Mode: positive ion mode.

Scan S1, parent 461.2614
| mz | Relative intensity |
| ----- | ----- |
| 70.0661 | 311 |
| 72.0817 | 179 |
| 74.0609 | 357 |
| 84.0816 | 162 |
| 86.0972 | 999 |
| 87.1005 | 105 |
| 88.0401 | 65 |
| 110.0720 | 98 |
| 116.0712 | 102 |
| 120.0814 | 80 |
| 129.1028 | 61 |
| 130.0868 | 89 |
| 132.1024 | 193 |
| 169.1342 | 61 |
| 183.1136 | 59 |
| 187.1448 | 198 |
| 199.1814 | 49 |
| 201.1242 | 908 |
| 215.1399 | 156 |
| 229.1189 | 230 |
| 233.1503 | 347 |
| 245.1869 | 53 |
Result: Likely formula C20H36N4O8 ([M+H]+, ion C20H37N4O8+). Confidence 0.95. RT = 641 s.
Peak assignments: 245.1869: C12H25N2O3+; 233.1503: C10H21N2O4+; 229.1189: C10H17N2O4+; 215.1399: C10H19N2O3+; 201.1242: C9H17N2O3+; 199.1814: C11H23N2O+; 187.1448: C9H19N2O2+; 183.1136: C9H15N2O2+; 169.1342: C9H17N2O+; 132.1024: C6H14NO2+; 130.0868: C6H12NO2+; 129.1028: C6H13N2O+; 120.0814: C8H10N+; 116.0712: C5H10NO2+; 110.0720: C5H8N3+; 88.0401: C3H6NO2+; 86.0972: C5H12N+; 84.0816: C5H10N+; 74.0609: C3H8NO+; 72.0817: C4H10N+; 70.0661: C4H8N+

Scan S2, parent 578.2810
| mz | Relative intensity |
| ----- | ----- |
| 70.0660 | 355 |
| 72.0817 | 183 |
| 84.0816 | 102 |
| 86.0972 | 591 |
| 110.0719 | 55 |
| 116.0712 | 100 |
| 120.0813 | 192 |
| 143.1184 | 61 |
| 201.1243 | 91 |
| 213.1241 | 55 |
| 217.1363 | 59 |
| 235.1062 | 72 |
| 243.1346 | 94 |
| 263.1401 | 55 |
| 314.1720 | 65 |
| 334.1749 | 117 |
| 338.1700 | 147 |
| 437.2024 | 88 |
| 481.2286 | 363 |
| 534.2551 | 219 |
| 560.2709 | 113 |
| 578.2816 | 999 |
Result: Likely formula C25H41N5O9 ([M+Na]+, ion C25H41N5NaO9+). Confidence 0.91. RT = 642 s.
Peak assignments: 578.2816: C25H41N5NaO9+ (precursor); 560.2709: C25H39N5NaO8+ (H2O lost); 534.2551: C23H37N5NaO8+ (C2H4O lost); 481.2286: C20H34N4NaO8+ (C5H7NO lost); 437.2024: C18H30N4NaO7+; 314.1720: C14H24N3O5+; 263.1401: C14H19N2O3+; 243.1346: C11H19N2O4+; 235.1062: C10H16N2NaO3+; 213.1241: C10H17N2O3+; 201.1243: C9H17N2O3+; 143.1184: C7H15N2O+; 120.0813: C8H10N+; 116.0712: C5H10NO2+; 110.0719: C5H8N3+; 86.0972: C5H12N+; 84.0816: C5H10N+; 72.0817: C4H10N+; 70.0660: C4H8N+

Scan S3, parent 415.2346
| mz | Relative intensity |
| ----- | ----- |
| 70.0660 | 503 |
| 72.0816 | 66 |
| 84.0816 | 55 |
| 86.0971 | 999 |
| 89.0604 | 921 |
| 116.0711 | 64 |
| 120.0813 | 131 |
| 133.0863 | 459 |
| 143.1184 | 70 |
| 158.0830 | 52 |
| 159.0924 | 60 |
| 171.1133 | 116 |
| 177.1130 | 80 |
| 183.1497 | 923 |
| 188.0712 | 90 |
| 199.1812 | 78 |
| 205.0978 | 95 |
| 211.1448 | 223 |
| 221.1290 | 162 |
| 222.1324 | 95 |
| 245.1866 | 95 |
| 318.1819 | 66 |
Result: Likely formula C22H30N4O4 ([M+H]+, ion C22H31N4O4+). Confidence 0.95. RT = 642 s.
Peak assignments: 318.1819: C17H24N3O3+ (C5H7NO lost); 245.1866: C12H25N2O3+; 221.1290: C12H17N2O2+; 211.1448: C11H19N2O2+; 205.0978: C11H13N2O2+; 199.1812: C11H23N2O+; 188.0712: C11H10NO2+; 183.1497: C10H19N2O+; 171.1133: C8H15N2O2+; 159.0924: C10H11N2+; 158.0830: C7H12NO3+; 143.1184: C7H15N2O+; 120.0813: C8H10N+; 116.0711: C5H10NO2+; 86.0971: C5H12N+; 84.0816: C5H10N+; 72.0816: C4H10N+; 70.0660: C4H8N+

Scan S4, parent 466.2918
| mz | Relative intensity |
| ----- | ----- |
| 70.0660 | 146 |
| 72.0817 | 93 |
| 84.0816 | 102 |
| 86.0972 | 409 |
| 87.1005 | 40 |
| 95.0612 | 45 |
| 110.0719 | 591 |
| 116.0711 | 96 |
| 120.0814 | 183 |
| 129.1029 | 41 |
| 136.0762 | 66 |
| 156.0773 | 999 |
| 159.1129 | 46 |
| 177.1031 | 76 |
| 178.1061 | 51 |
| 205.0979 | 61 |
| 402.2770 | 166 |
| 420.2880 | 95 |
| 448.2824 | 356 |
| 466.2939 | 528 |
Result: Tentative composition C24H40N3O6+. Confidence 0.69. RT = 643 s.
Peak assignments: 466.2939: C24H40N3O6+ (precursor); 448.2824: C24H38N3O5+ (H2O lost); 420.2880: C23H38N3O4+ (CH2O2 lost); 402.2770: C23H36N3O3+ (CH2O2 + H2O lost); 205.0979: C11H13N2O2+; 177.1031: C10H13N2O+; 159.1129: C7H15N2O2+; 156.0773: C6H10N3O2+; 136.0762: C8H10NO+; 129.1029: C6H13N2O+; 120.0814: C8H10N+; 116.0711: C5H10NO2+; 110.0719: C5H8N3+; 95.0612: C5H7N2+; 86.0972: C5H12N+; 84.0816: C5H10N+; 72.0817: C4H10N+; 70.0660: C4H8N+

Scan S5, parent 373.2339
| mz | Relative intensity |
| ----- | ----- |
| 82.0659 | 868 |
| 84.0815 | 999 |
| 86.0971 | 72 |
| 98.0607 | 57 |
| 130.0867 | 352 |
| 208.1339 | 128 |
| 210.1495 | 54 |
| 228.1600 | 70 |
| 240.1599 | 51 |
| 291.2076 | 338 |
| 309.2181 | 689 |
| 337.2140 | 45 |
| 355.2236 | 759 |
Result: Likely formula C18H32N2O6 ([M+H]+, ion C18H33N2O6+). Likely class: Carboxylic acids and derivatives. Confidence 0.94. RT = 643 s.
Peak assignments: 355.2236: C18H31N2O5+ (H2O lost); 337.2140: C18H29N2O4+ (2 H2O lost); 309.2181: C17H29N2O3+ (CH2O2 + H2O lost); 291.2076: C17H27N2O2+ (CH6O4 lost); 240.1599: C13H22NO3+; 228.1600: C12H22NO3+; 210.1495: C12H20NO2+; 208.1339: C12H18NO2+; 130.0867: C6H12NO2+; 98.0607: C5H8NO+; 86.0971: C5H12N+; 84.0815: C5H10N+; 82.0659: C5H8N+

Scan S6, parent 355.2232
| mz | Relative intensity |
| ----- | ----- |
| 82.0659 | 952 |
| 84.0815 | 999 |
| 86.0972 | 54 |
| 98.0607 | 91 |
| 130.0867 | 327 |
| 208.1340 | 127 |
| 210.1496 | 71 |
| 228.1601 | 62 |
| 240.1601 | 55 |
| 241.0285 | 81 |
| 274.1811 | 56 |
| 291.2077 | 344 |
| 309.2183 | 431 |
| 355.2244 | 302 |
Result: Ion formula C18H31N2O5+; adduct and structure open. Another ion of the same compound would help confirm this. Confidence 0.92. Co-elutes with S5, which gives this ion as a fragment: possibly formed in the source. RT = 643 s.
Peak assignments: 355.2244: C18H31N2O5+ (precursor); 309.2183: C17H29N2O3+ (CH2O2 lost); 291.2077: C17H27N2O2+ (CH2O2 + H2O lost); 274.1811: C17H24NO2+ (CH7NO3 lost); 240.1601: C13H22NO3+; 228.1601: C12H22NO3+; 210.1496: C12H20NO2+; 208.1340: C12H18NO2+; 130.0867: C6H12NO2+; 98.0607: C5H8NO+; 86.0972: C5H12N+; 84.0815: C5H10N+; 82.0659: C5H8N+

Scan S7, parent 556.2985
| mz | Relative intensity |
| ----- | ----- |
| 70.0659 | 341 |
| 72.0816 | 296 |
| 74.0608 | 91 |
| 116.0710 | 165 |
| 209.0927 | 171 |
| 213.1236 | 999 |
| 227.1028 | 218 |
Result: Ion formula C25H42N5O9+; adduct and structure open. Likely class: Polypeptides. Confidence 0.99. RT = 644 s.
Peak assignments: 209.0927: C10H13N2O3+; 116.0710: C5H10NO2+; 74.0608: C3H8NO+; 72.0816: C4H10N+; 70.0659: C4H8N+

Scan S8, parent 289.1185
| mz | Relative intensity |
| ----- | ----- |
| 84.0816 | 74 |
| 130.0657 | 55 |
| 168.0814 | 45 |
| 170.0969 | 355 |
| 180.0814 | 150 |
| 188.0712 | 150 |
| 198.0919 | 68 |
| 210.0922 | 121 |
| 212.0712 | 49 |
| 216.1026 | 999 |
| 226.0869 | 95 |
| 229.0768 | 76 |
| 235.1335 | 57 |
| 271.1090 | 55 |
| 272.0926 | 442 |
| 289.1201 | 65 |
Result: Likely formula C15H16N2O4 ([M+H]+, ion C15H17N2O4+). Confidence 0.98. RT = 644 s.
Peak assignments: 289.1201: C15H17N2O4+ (precursor); 272.0926: C15H14NO4+ (NH3 lost); 271.1090: C15H15N2O3+ (H2O lost); 226.0869: C14H12NO2+ (CH5NO2 lost); 216.1026: C13H14NO2+ (C2H3NO2 lost); 212.0712: C13H10NO2+ (C2H7NO2 lost); 210.0922: C14H12NO+ (CH5NO3 lost); 198.0919: C13H12NO+ (C2H5NO3 lost); 188.0712: C11H10NO2+; 180.0814: C13H10N+; 170.0969: C12H12N+; 168.0814: C12H10N+; 130.0657: C9H8N+; 84.0816: C5H10N+
Structure candidates for C15H16N2O4 [M+H]+, most likely first: 0.38 O=C(O)CCC1NC(C(=O)O)Cc2c1[nH]c1ccccc21; 0.62 none of these

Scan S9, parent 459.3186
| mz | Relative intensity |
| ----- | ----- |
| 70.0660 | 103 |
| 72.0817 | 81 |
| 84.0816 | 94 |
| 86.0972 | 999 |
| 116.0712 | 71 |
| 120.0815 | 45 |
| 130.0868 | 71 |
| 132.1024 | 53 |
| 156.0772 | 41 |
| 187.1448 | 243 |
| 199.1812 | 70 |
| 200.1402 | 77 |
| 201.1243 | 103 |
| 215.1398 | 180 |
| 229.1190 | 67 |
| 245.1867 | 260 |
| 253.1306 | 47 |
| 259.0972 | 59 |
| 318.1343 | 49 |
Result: Likely formula C22H42N4O6 ([M+H]+, ion C22H43N4O6+). Confidence 0.92. RT = 644 s.
Peak assignments: 245.1867: C12H25N2O3+; 229.1190: C10H17N2O4+; 215.1398: C10H19N2O3+; 201.1243: C9H17N2O3+; 200.1402: C9H18N3O2+; 199.1812: C11H23N2O+; 187.1448: C9H19N2O2+; 156.0772: C6H10N3O2+; 132.1024: C6H14NO2+; 130.0868: C6H12NO2+; 120.0815: C8H10N+; 116.0712: C5H10NO2+; 86.0972: C5H12N+; 84.0816: C5H10N+; 72.0817: C4H10N+; 70.0660: C4H8N+

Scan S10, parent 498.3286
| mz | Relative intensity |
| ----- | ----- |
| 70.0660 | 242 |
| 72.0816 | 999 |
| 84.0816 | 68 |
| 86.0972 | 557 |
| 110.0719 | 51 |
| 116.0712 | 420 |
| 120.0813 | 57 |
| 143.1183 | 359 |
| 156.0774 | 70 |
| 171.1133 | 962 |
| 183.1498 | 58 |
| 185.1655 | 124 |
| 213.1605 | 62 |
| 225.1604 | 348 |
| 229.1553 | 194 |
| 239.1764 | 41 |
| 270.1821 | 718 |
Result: Ion formula C24H44N5O6+; adduct and structure open. Confidence 1.00. RT = 645 s.
Peak assignments: 270.1821: C13H24N3O3+; 239.1764: C13H23N2O2+; 229.1553: C11H21N2O3+; 225.1604: C12H21N2O2+; 213.1605: C11H21N2O2+; 185.1655: C10H21N2O+; 183.1498: C10H19N2O+; 171.1133: C8H15N2O2+; 156.0774: C6H10N3O2+; 143.1183: C7H15N2O+; 120.0813: C8H10N+; 116.0712: C5H10NO2+; 110.0719: C5H8N3+; 86.0972: C5H12N+; 84.0816: C5H10N+; 72.0816: C4H10N+; 70.0660: C4H8N+

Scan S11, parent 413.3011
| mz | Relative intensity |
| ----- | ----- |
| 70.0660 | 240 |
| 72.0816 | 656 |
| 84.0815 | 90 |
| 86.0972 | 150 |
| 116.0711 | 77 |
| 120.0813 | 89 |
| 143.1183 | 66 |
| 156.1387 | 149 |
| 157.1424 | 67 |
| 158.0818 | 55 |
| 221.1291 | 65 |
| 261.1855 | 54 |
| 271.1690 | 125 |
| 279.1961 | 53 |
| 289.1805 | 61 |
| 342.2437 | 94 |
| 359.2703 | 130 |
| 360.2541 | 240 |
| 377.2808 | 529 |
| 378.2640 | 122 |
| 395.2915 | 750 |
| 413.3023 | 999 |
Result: Likely formula C22H40N2O5 ([M+H]+, ion C22H41N2O5+). Confidence 0.90. RT = 645 s.
Peak assignments: 413.3023: C22H41N2O5+ (precursor); 395.2915: C22H39N2O4+ (H2O lost); 377.2808: C22H37N2O3+ (2 H2O lost); 360.2541: C22H34NO3+ (2 H2O + NH3 lost); 359.2703: C22H35N2O2+ (3 H2O lost); 342.2437: C22H32NO2+ (H9NO3 lost); 279.1961: C17H27O3+; 221.1291: C12H17N2O2+; 158.0818: C7H12NO3+; 156.1387: C9H18NO+; 143.1183: C7H15N2O+; 120.0813: C8H10N+; 116.0711: C5H10NO2+; 86.0972: C5H12N+; 84.0815: C5H10N+; 72.0816: C4H10N+; 70.0660: C4H8N+

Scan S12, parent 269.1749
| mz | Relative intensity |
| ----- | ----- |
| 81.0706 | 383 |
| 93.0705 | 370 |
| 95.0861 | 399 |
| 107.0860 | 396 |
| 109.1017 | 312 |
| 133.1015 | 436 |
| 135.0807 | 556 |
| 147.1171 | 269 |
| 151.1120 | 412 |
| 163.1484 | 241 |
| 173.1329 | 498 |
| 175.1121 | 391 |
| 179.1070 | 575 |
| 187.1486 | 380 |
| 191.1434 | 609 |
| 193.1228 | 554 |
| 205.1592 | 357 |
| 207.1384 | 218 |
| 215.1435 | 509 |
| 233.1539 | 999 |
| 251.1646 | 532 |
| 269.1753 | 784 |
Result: Ion formula C15H25O4+; adduct and structure open. Confidence 1.00. RT = 645 s.
Peak assignments: 269.1753: C15H25O4+ (precursor); 251.1646: C15H23O3+ (H2O lost); 233.1539: C15H21O2+ (2 H2O lost); 215.1435: C15H19O+ (3 H2O lost); 207.1384: C13H19O2+ (C2H6O2 lost); 205.1592: C14H21O+ (CH2O2 + H2O lost); 193.1228: C12H17O2+ (C3H8O2 lost); 191.1434: C13H19O+ (C2H6O3 lost); 187.1486: C14H19+ (CH6O4 lost); 179.1070: C11H15O2+ (C4H10O2 lost); 175.1121: C12H15O+ (C3H10O3 lost); 173.1329: C13H17+ (C2H8O4 lost); 163.1484: C12H19+; 151.1120: C10H15O+; 147.1171: C11H15+; 135.0807: C9H11O+; 133.1015: C10H13+; 109.1017: C8H13+; 107.0860: C8H11+; 95.0861: C7H11+; 93.0705: C7H9+; 81.0706: C6H9+

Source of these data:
Sample origin: Mus musculus
Mass spectrometer: Q-Exactive
Study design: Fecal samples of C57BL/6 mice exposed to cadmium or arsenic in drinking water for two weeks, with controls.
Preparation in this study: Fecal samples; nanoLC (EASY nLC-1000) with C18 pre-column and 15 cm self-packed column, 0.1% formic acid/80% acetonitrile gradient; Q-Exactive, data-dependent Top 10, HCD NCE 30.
Sample metadata: medium: drinking water; method: nanoLC Q-Exactive positive DDA; material: feces; strain: C57BL/6; time: 2 weeks exposure
Dataset: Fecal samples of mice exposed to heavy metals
